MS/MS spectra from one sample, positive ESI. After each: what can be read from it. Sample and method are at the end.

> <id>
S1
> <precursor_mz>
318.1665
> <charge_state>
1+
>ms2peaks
70.0658 : 36 (C4H8N+)
72.0815 : 78 (C4H10N+)
84.0450 : 39 (C4H6NO+)
84.0814 : 89 (C5H10N+)
86.0970 : 16 (C5H12N+)
90.0555 : 51 (C3H8NO2+)
102.0556 : 20 (C4H8NO2+)
116.0709 : 65 (C5H10NO2+)
129.1024 : 25 (C6H13N2O+)
130.0865 : 27 (C6H12NO2+)
130.1056 : 15
138.0913 : 16 (C8H12NO+)
144.1388 : 18 (C8H18NO+)
158.0925 : 66 (C6H12N3O2+)
183.1130 : 100 (C9H15N2O2+)
189.0693 : 14
201.1234 : 51 (C9H17N2O3+)
211.1081 : 23 (C10H15N2O3+)
Interpretation: Ion C13H24N3O6+, likely [M+H]+ of C13H23N3O6; structure open. It comes off at 113 s.

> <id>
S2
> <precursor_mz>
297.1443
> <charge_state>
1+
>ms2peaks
74.0243 : 2
84.0814 : 75 (C5H10N+)
85.0654 : 9 (C5H9O+)
98.0969 : 4 (C6H12N+)
102.0918 : 4 (C5H12NO+)
108.0447 : 8 (C6H6NO+)
126.0552 : 26 (C6H8NO2+)
126.0915 : 17 (C7H12NO+)
130.0864 : 36 (C6H12NO2+)
154.0864 : 3
172.0969 : 9 (C8H14NO3+)
176.1071 : 3
191.1179 : 8 (C11H15N2O+)
233.1284 : 5 (C13H17N2O2+)
237.1234 : 35 (C12H17N2O3+)
261.1232 : 5 (C14H17N2O3+)
279.1339 : 48 (C14H19N2O4+)
297.1445 : 100 (C14H21N2O5+ precursor)
Interpretation: Composition C14H21N2O5+; not identified further. It comes off at 116 s.
Chance of each structure: CC(=O)NC(CCCC[n+]1ccc(CO)c(O)c1)C(=O)O as [M]+ (0.10); CC(=O)NC(CCCC[n+]1cc(O)cc(CO)c1)C(=O)O as [M]+ (0.08); CC(=O)NC(CCCC[n+]1cc([O-])ccc1CO)C(=O)O as [M]+ (0.07); something else (0.75)

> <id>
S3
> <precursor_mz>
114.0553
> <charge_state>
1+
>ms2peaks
72.0451 : 87 (C3H6NO+)
86.0606 : 100 (C4H8NO+)
114.0552 : 55 (C5H8NO2+ precursor)
Interpretation: Composition C5H8NO2+; not identified further. It comes off at 117 s.

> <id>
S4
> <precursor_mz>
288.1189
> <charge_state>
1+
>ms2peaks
70.0295 : 4
70.0658 : 49 (C4H8N+)
72.0815 : 11 (C4H10N+)
74.0243 : 3
84.0450 : 3
86.0970 : 3
99.0557 : 4
116.0709 : 100 (C5H10NO2+)
127.0504 : 11 (C5H7N2O2+)
145.0608 : 9 (C5H9N2O3+)
158.0933 : 3
173.0560 : 6 (C6H9N2O4+)
173.0921 : 12 (C7H13N2O3+)
175.1190 : 8
224.1031 : 14 (C10H14N3O3+)
270.1086 : 9 (C11H16N3O5+)
271.1764 : 3
288.1187 : 4 (C11H18N3O6+ precursor)
Interpretation: Ion C11H18N3O6+, likely [M+H]+ of C11H17N3O6; structure open. It comes off at 117 s.
Chance of each structure for C11H17N3O6 [M+H]+: Asp-Gly-Pro, NC(CC(=O)O)C(=O)NCC(=O)N1CCCC1C(=O)O (0.27); NC(CC(=O)NCC(=O)N1CCCC1C(=O)O)C(=O)O (in silico) (0.09); something else (0.64)

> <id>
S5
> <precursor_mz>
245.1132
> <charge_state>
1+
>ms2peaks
70.0658 : 46 (C4H8N+)
71.0499 : 8 (C4H7O+)
71.0611 : 29 (C3H7N2+)
72.0814 : 7 (C4H10N+)
90.0555 : 10 (C3H8NO2+)
96.0449 : 10 (C5H6NO+)
112.0760 : 13 (C6H10NO+)
114.0553 : 100 (C5H8NO2+)
114.0916 : 13 (C6H12NO+)
115.0869 : 51 (C5H11N2O+)
116.0709 : 33 (C5H10NO2+)
156.0655 : 11 (C7H10NO3+)
157.0972 : 33 (C7H13N2O2+)
158.0813 : 66 (C7H12NO3+)
172.1081 : 15
175.1078 : 27 (C7H15N2O3+)
203.1504 : 14
214.1186 : 19
Interpretation: Ion C10H17N2O5+, likely [M+H]+ of C10H16N2O5; structure open. It comes off at 118 s.

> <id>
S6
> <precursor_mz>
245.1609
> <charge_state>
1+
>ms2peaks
70.0658 : 28 (C4H8N+)
71.0499 : 5 (C4H7O+)
71.0611 : 18 (C3H7N2+)
90.0555 : 6 (C3H8NO2+)
96.0449 : 6 (C5H6NO+)
112.0761 : 10 (C6H10NO+)
114.0553 : 60 (C5H8NO2+)
114.0916 : 9 (C6H12NO+)
115.0869 : 32 (C5H11N2O+)
116.0709 : 22 (C5H10NO2+)
156.0655 : 7 (C7H10NO3+)
157.0972 : 22 (C7H13N2O2+)
158.0813 : 45 (C7H12NO3+)
172.1081 : 10 (C7H14N3O2+)
175.1078 : 19 (C7H15N2O3+)
203.1503 : 10 (C8H19N4O2+)
214.1187 : 12 (C9H16N3O3+)
245.1609 : 100 (C10H21N4O3+ precursor)
Interpretation: Ion C10H21N4O3+, likely [M+H]+ of C10H20N4O3; structure open. It comes off at 120 s.
Chance of each structure for C10H20N4O3 [M+H]+: CN=C(NC)NCCCC(NC(C)=O)C(=O)O (in silico) (0.23); something else (0.77)

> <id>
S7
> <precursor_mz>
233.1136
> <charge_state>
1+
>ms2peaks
70.0295 : 16 (C3H4NO+)
70.0659 : 16 (C4H8N+)
72.0815 : 40 (C4H10N+)
76.0400 : 7 (C2H6NO2+)
84.0451 : 33 (C4H6NO+)
88.0399 : 13 (C3H6NO2+)
114.0554 : 11 (C5H8NO2+)
127.0869 : 7 (C6H11N2O+)
128.0708 : 100 (C6H10NO2+)
130.0501 : 67 (C5H8NO3+)
145.0607 : 14 (C5H9N2O3+)
158.0450 : 9 (C6H8NO4+)
173.0924 : 17 (C7H13N2O3+)
174.0766 : 9 (C7H12NO4+)
191.0665 : 7 (C6H11N2O5+)
191.1029 : 10 (C7H15N2O4+)
197.0922 : 13 (C9H13N2O3+)
215.1025 : 15 (C9H15N2O4+)
Interpretation: Ion C9H17N2O5+, likely [M+H]+ of C9H16N2O5; structure open. It comes off at 121 s.

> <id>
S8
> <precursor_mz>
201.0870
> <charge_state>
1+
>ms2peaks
70.0659 : 95 (C4H8N+)
82.0658 : 25 (C5H8N+)
83.0610 : 14 (C4H7N2+)
84.0450 : 86 (C4H6NO+)
86.0607 : 14 (C4H8NO+)
110.0604 : 28 (C6H8NO+)
112.0761 : 33 (C6H10NO+)
116.0346 : 62 (C4H6NO3+)
128.0709 : 17 (C6H10NO2+)
129.0661 : 63 (C5H9N2O2+)
130.0500 : 28 (C5H8NO3+)
138.0551 : 36 (C7H8NO2+)
142.0864 : 16 (C7H12NO2+)
156.0657 : 28 (C7H10NO3+)
159.0765 : 100 (C6H11N2O3+)
183.0767 : 13 (C8H11N2O3+)
184.0604 : 24 (C8H10NO4+)
201.0870 : 36 (C8H13N2O4+ precursor)
Interpretation: Composition C8H13N2O4+; not identified further. It comes off at 123 s.

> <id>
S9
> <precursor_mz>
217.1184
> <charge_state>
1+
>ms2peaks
73.0291 : 6 (C3H5O2+)
74.0607 : 3
86.0606 : 100 (C4H8NO+)
128.0708 : 11 (C6H10NO2+)
140.0707 : 8 (C7H10NO2+)
145.0972 : 4
146.0813 : 2
158.0812 : 48 (C7H12NO3+)
199.1077 : 3
217.1190 : 3 (C9H17N2O4+ precursor)
Interpretation: Ion C9H17N2O4+, likely [M+H]+ of C9H16N2O4; structure open. Likely class: Carboxylic acids and derivatives. It comes off at 124 s.

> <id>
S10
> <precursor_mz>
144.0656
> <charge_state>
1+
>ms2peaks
72.0451 : 9 (C3H6NO+)
73.0291 : 12 (C3H5O2+)
74.0607 : 46 (C3H8NO+)
83.0499 : 10 (C5H7O+)
86.0606 : 100 (C4H8NO+)
86.0970 : 13
87.0447 : 14 (C4H7O2+)
87.0639 : 38
99.0445 : 9 (C5H7O2+)
100.0399 : 16 (C4H6NO2+)
100.0479 : 33
100.0762 : 17 (C5H10NO+)
100.1126 : 66
104.0710 : 19
110.0604 : 9
118.0654 : 28
128.0344 : 20 (C5H6NO3+)
128.0708 : 28
Interpretation: Composition C6H10NO3+; not identified further. It comes off at 124 s.

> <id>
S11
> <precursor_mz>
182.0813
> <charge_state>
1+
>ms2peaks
70.0659 : 12 (C4H8N+)
82.0658 : 25 (C5H8N+)
84.0451 : 49 (C4H6NO+)
92.0500 : 13 (C6H6N+)
110.0605 : 34 (C6H8NO+)
120.0450 : 13 (C7H6NO+)
125.0236 : 20 (C6H5O3+)
128.0710 : 11 (C6H10NO2+)
136.0759 : 21 (C8H10NO+)
138.0551 : 100 (C7H8NO2+)
138.0827 : 18
138.1016 : 26
140.0457 : 12
148.0757 : 23
156.0293 : 27
156.0656 : 38 (C7H10NO3+)
166.0497 : 26 (C8H8NO3+)
166.0862 : 14
Interpretation: Composition C9H12NO3+; not identified further. It comes off at 125 s.

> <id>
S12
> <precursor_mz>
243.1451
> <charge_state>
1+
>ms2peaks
70.0658 : 38 (C4H8N+)
82.0657 : 5 (C5H8N+)
84.0814 : 22 (C5H10N+)
100.0761 : 8 (C5H10NO+)
114.0553 : 8 (C5H8NO2+)
126.1028 : 4 (C6H12N3+)
127.0868 : 11 (C6H11N2O+)
128.0708 : 32 (C6H10NO2+)
145.0972 : 4 (C6H13N2O2+)
169.0972 : 7 (C8H13N2O2+)
170.0808 : 20 (C8H12NO3+)
170.0929 : 3 (C7H12N3O2+)
184.1083 : 5 (C8H14N3O2+)
187.1078 : 8 (C8H15N2O3+)
212.1030 : 13 (C9H14N3O3+)
215.1141 : 4 (C8H15N4O3+)
226.1186 : 10 (C10H16N3O3+)
243.1454 : 100 (C10H19N4O3+ precursor)
Interpretation: Best ion formula, uncertain: C10H19N4O3+. It comes off at 126 s.

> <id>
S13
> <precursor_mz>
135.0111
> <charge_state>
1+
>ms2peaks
71.0135 : 100 (C3H3O2+)
79.0549 : 3
89.0061 : 17 (C3H5OS+)
89.0238 : 6 (C3H5O3+)
99.9983 : 2
101.9774 : 5
102.9852 : 3
107.0495 : 3
117.0007 : 64 (C4H5O2S+)
135.0111 : 29 (C4H7O3S+ precursor)
Interpretation: Ion C4H7O3S+, likely [M+H]+ of C4H6O3S; structure open. It comes off at 127 s.

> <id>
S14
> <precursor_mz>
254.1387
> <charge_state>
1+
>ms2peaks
91.0548 : 2 (C7H7+)
93.0705 : 1
95.0496 : 1
102.0918 : 20 (C5H12NO+)
103.0546 : 6 (C8H7+)
107.0495 : 3 (C7H7O+)
109.0764 : 4
119.0494 : 18 (C8H7O+)
121.0650 : 16 (C8H9O+)
131.0493 : 15 (C9H7O+)
133.0285 : 1
135.0442 : 23 (C8H7O2+)
149.0598 : 19 (C9H9O2+)
153.0659 : 13
159.0441 : 11 (C10H7O2+)
177.0547 : 17 (C10H9O3+)
195.0652 : 14 (C10H11O4+)
254.1386 : 100 (C13H20NO4+ precursor)
Interpretation: Composition C13H20NO4+; not identified further. It comes off at 127 s.

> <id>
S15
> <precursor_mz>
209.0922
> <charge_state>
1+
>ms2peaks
94.0656 : 3
114.0917 : 2
122.0603 : 12 (C7H8NO+)
140.0343 : 2
145.0687 : 3
150.0550 : 100 (C8H8NO2+)
191.0819 : 6 (C10H11N2O2+)
209.0922 : 89 (C10H13N2O3+ precursor)
Interpretation: Ion C10H13N2O3+, likely [M+H]+ of C10H12N2O3; structure open. It comes off at 130 s.

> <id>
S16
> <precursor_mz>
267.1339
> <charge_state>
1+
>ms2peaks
74.0244 : 1
84.0814 : 53 (C5H10N+)
85.0654 : 6 (C5H9O+)
86.0970 : 4 (C5H12N+)
96.0449 : 18 (C5H6NO+)
102.0918 : 3 (C5H12NO+)
110.0968 : 3 (C7H12N+)
126.0916 : 12 (C7H12NO+)
130.0865 : 25 (C6H12NO2+)
150.0551 : 7 (C8H8NO2+)
154.0862 : 3 (C8H12NO2+)
172.0970 : 5 (C8H14NO3+)
180.1021 : 1
225.1232 : 2 (C11H17N2O3+)
267.1340 : 100 (C13H19N2O4+ precursor)
Interpretation: Ion C13H19N2O4+, likely [M+H]+ of C13H18N2O4; structure open. It comes off at 132 s.
Chance of each structure for C13H18N2O4 [M+H]+: CC(=O)NC(CCCCn1ccc(=O)cc1)C(=O)O (in silico) (0.12); CC(=O)NC(CCCC[n+]1cccc(O)c1)C(=O)[O-] (in silico) (0.03); something else (0.85)

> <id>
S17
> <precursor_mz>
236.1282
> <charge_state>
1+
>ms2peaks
103.0547 : 41 (C8H7+)
131.0494 : 100 (C9H7O+)
149.0601 : 2
159.0442 : 57 (C10H7O2+)
177.0548 : 68 (C10H9O3+)
236.1281 : 76 (C13H18NO3+ precursor)
Interpretation: Composition C13H18NO3+; not identified further. It comes off at 132 s.

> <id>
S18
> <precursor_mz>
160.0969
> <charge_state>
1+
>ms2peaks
70.0659 : 10 (C4H8N+)
72.0451 : 10 (C3H6NO+)
74.0608 : 100 (C3H8NO+)
82.0657 : 27 (C5H8N+)
86.0607 : 50 (C4H8NO+)
87.0447 : 25 (C4H7O2+)
88.0399 : 30 (C3H6NO2+)
88.0763 : 14 (C4H10NO+)
90.0555 : 14 (C3H8NO2+)
98.0605 : 20 (C5H8NO+)
102.0555 : 68 (C4H8NO2+)
102.0920 : 13 (C5H12NO+)
116.0709 : 44 (C5H10NO2+)
120.0659 : 76 (C4H10NO3+)
120.0804 : 21
126.0552 : 18 (C6H8NO2+)
134.0966 : 13
144.0657 : 54 (C6H10NO3+)
Interpretation: Composition C7H14NO3+; not identified further. Another ion of the same compound would help confirm this. It comes off at 135 s.

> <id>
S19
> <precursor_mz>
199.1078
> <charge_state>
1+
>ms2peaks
70.0659 : 7 (C4H8N+)
86.0606 : 33 (C4H8NO+)
98.0605 : 5 (C5H8NO+)
110.0604 : 24 (C6H8NO+)
122.0603 : 24 (C7H8NO+)
125.0711 : 6 (C6H9N2O+)
127.0868 : 11 (C6H11N2O+)
128.0708 : 49 (C6H10NO2+)
139.0867 : 15 (C7H11N2O+)
140.0707 : 73 (C7H10NO2+)
153.1022 : 6 (C8H13N2O+)
157.0972 : 22 (C7H13N2O2+)
163.0866 : 16 (C9H11N2O+)
163.1229 : 13
169.0971 : 17 (C8H13N2O2+)
181.0964 : 32
181.1333 : 37
199.1075 : 100 (C9H15N2O3+ precursor)
Interpretation: Composition C9H15N2O3+; not identified further. It comes off at 135 s.

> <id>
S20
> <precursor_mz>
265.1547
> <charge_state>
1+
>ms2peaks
70.0658 : 2 (C4H8N+)
84.0814 : 43 (C5H10N+)
85.0654 : 4 (C5H9O+)
86.0606 : 2
86.0970 : 8 (C5H12N+)
94.0657 : 25 (C6H8N+)
102.0916 : 2 (C5H12NO+)
114.0554 : 1
126.0916 : 8 (C7H12NO+)
128.1073 : 2 (C7H14NO+)
130.0864 : 17 (C6H12NO2+)
154.0868 : 2 (C8H12NO2+)
162.1278 : 2 (C11H16N+)
172.0969 : 4 (C8H14NO3+)
178.1228 : 3 (C11H16NO+)
221.1647 : 1
223.1438 : 4 (C12H19N2O2+)
265.1548 : 100 (C14H21N2O3+ precursor)
Interpretation: Composition C14H21N2O3+; not identified further. It comes off at 136 s.

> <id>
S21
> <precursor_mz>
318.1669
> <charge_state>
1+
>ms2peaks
70.0659 : 17 (C4H8N+)
72.0815 : 100 (C4H10N+)
84.0451 : 25 (C4H6NO+)
84.0815 : 19 (C5H10N+)
86.0970 : 12 (C5H12N+)
90.0557 : 10 (C3H8NO2+)
102.0554 : 22 (C4H8NO2+)
112.0874 : 9 (C5H10N3+)
116.0709 : 12 (C5H10NO2+)
126.0917 : 10 (C7H12NO+)
130.0501 : 13 (C5H8NO3+)
130.0865 : 8 (C6H12NO2+)
144.1386 : 27 (C8H18NO+)
155.0819 : 7 (C7H11N2O2+)
158.0925 : 52 (C6H12N3O2+)
201.0874 : 31 (C8H13N2O4+)
201.1236 : 50 (C9H17N2O3+)
229.1180 : 39 (C10H17N2O4+)
Interpretation: Ion C13H24N3O6+, likely [M+H]+ of C13H23N3O6; structure open. Likely class: Polypeptides. It comes off at 136 s.
Chance of each structure for C13H23N3O6 [M+H]+: Val-Glu-Ala, CC(NC(=O)C(CCC(=O)O)NC(=O)C(N)C(C)C)C(=O)O (0.45); Val-Ala-Glu, CC(NC(=O)C(N)C(C)C)C(=O)NC(CCC(=O)O)C(=O)O (0.07); something else (0.48)

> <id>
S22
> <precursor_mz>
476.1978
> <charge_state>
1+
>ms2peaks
70.0658 : 28 (C4H8N+)
72.0815 : 100 (C4H10N+)
98.0969 : 19 (C6H12N+)
129.1027 : 26 (C6H13N2O+)
141.0667 : 12 (C6H9N2O2+)
171.1134 : 14 (C8H15N2O2+)
173.0566 : 11 (C6H9N2O4+)
187.0726 : 11 (C7H11N2O4+)
199.1090 : 13 (C9H15N2O3+)
213.1244 : 14 (C10H17N2O3+)
226.1188 : 22 (C10H16N3O3+)
244.0944 : 14 (C11H16O6+•)
272.1246 : 17 (C11H18N3O5+)
297.1555 : 26
314.1720 : 15 (C14H24N3O5+)
315.1660 : 48
343.1627 : 24 (C14H23N4O6+)
476.1942 : 24 (C18H30N5O10+ precursor)
Interpretation: Ion C18H30N5O10+, likely [M+H]+ of C18H29N5O10; structure open. It comes off at 138 s.

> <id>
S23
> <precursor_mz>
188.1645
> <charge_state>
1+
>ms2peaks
71.0498 : 3
83.0861 : 2
85.0654 : 3
93.0704 : 4 (C7H9+)
102.0917 : 8 (C5H12NO+)
111.0807 : 24 (C7H11O+)
114.0552 : 2
128.0708 : 6
129.0911 : 100 (C7H13O2+)
188.1645 : 36 (C10H22NO2+ precursor)
Interpretation: Composition C10H22NO2+; not identified further. It comes off at 138 s.
Chance of each structure for C10H22NO2 [M]+: (2-hydroxy-5-methyl-4-oxohexyl)-trimethylazanium, CC(C)C(=O)CC(O)C[N+](C)(C)C (0.17); CCCC(=O)CC(O)C[N+](C)(C)C (in silico) (0.13); something else (0.70)

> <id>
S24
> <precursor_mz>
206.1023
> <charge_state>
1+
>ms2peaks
74.0243 : 4
86.0606 : 7 (C4H8NO+)
98.0606 : 41 (C5H8NO+)
113.0600 : 3
116.0715 : 2
120.0811 : 8
124.0402 : 2
126.0549 : 3
134.0606 : 2
144.0656 : 100 (C6H10NO3+)
149.0598 : 27
149.1076 : 7
150.0914 : 7
162.0921 : 4
164.1076 : 3
166.0533 : 4
189.9693 : 3
190.0700 : 15
Interpretation: Ion C8H16NO5+, likely [M+H]+ of C8H15NO5; structure open. It comes off at 141 s.

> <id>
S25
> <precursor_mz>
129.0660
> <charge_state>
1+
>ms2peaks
73.0403 : 11 (C2H5N2O+)
83.0498 : 2
83.0690 : 2
84.0450 : 100 (C4H6NO+)
86.0606 : 100 (C4H8NO+)
101.0714 : 6 (C4H9N2O+)
111.0637 : 14
112.0396 : 11 (C5H6NO2+)
129.0659 : 31 (C5H9N2O2+ precursor)
Interpretation: Composition C5H9N2O2+; not identified further. It comes off at 141 s.

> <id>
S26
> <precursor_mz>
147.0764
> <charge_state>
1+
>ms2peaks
73.0403 : 6 (C2H5N2O+)
84.0450 : 36 (C4H6NO+)
84.0813 : 2
86.0606 : 55 (C4H8NO+)
101.0715 : 4 (C4H9N2O+)
104.0711 : 29 (C4H10NO2+)
112.0397 : 9 (C5H6NO2+)
119.0493 : 3
129.0661 : 100 (C5H9N2O2+)
130.0500 : 32
Interpretation: C5H10N2O3, [M+H]+: beta-Ureidoisobutyric acid or an isomer (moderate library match). CC(CNC(N)=O)C(=O)O. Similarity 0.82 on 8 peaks. It comes off at 141 s.

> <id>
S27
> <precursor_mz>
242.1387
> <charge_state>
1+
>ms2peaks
79.0549 : 5 (C6H7+)
81.0341 : 7 (C5H5O+)
91.0547 : 9 (C7H7+)
95.0497 : 5 (C6H7O+)
97.0289 : 19 (C5H5O2+)
102.0918 : 20 (C5H12NO+)
119.0494 : 5 (C8H7O+)
123.0443 : 3
125.0235 : 10 (C6H5O3+)
137.0598 : 4
147.0441 : 11 (C9H7O2+)
165.0547 : 21 (C9H9O3+)
166.0977 : 4
183.0653 : 100 (C9H11O4+)
212.1031 : 9
242.1389 : 33 (C12H20NO4+ precursor)
Interpretation: Composition C12H20NO4+; not identified further. It comes off at 142 s.

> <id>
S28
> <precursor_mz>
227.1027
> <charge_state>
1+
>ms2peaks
70.0658 : 69 (C4H8N+)
72.0816 : 31 (C4H10N+)
82.0657 : 34 (C5H8N+)
84.0451 : 17 (C4H6NO+)
84.0814 : 100 (C5H10N+)
86.0971 : 18 (C5H12N+)
100.0761 : 22 (C5H10NO+)
112.0873 : 15
124.0758 : 25 (C7H10NO+)
128.0708 : 51 (C6H10NO2+)
141.1023 : 12 (C7H13N2O+)
166.0862 : 14 (C9H12NO2+)
170.0801 : 27
170.0941 : 16
181.0974 : 14 (C9H13N2O2+)
183.1134 : 24 (C9H15N2O2+)
184.0607 : 20 (C8H10NO4+)
212.1031 : 44
Interpretation: Composition C10H15N2O4+; not identified further. It comes off at 143 s.

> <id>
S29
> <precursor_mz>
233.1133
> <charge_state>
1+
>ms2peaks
70.0295 : 29 (C3H4NO+)
72.0815 : 100 (C4H10N+)
74.0243 : 22 (C2H4NO2+)
74.0607 : 7 (C3H8NO+)
88.0399 : 16 (C3H6NO2+)
114.0554 : 8 (C5H8NO2+)
118.0866 : 43 (C5H12NO2+)
120.0658 : 13 (C4H10NO3+)
127.0867 : 7 (C6H11N2O+)
128.0708 : 22 (C6H10NO2+)
130.0500 : 16 (C5H8NO3+)
141.1023 : 13 (C7H13N2O+)
152.0707 : 13 (C8H10NO2+)
173.0923 : 11 (C7H13N2O3+)
187.1079 : 88 (C8H15N2O3+)
198.0763 : 7 (C9H12NO4+)
215.1028 : 14 (C9H15N2O4+)
233.1128 : 21 (C9H17N2O5+ precursor)
Interpretation: Ion C9H17N2O5+, likely [M+H]+ of C9H16N2O5; structure open. It comes off at 145 s.
Chance of each structure for C9H16N2O5 [M+H]+: CC(C)C(NC(=O)CC(N)C(=O)O)C(=O)O (0.46); Aspartyl-Valine, CC(C)C(NC(=O)C(N)CC(=O)O)C(=O)O (0.17); something else (0.37)

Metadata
Sample origin: Streptomyces pratensis
MS platform: Q Exactive
Study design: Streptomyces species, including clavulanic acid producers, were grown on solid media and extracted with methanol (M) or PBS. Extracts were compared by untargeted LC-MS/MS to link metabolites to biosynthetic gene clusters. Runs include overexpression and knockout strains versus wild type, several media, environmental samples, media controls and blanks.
Sample: extract: PBS; genotype: wild type; medium: SY
Dataset: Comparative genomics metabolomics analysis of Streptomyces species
Keywords: Clavulanic acid, Streptomyces, Microbial metabolomics
Repository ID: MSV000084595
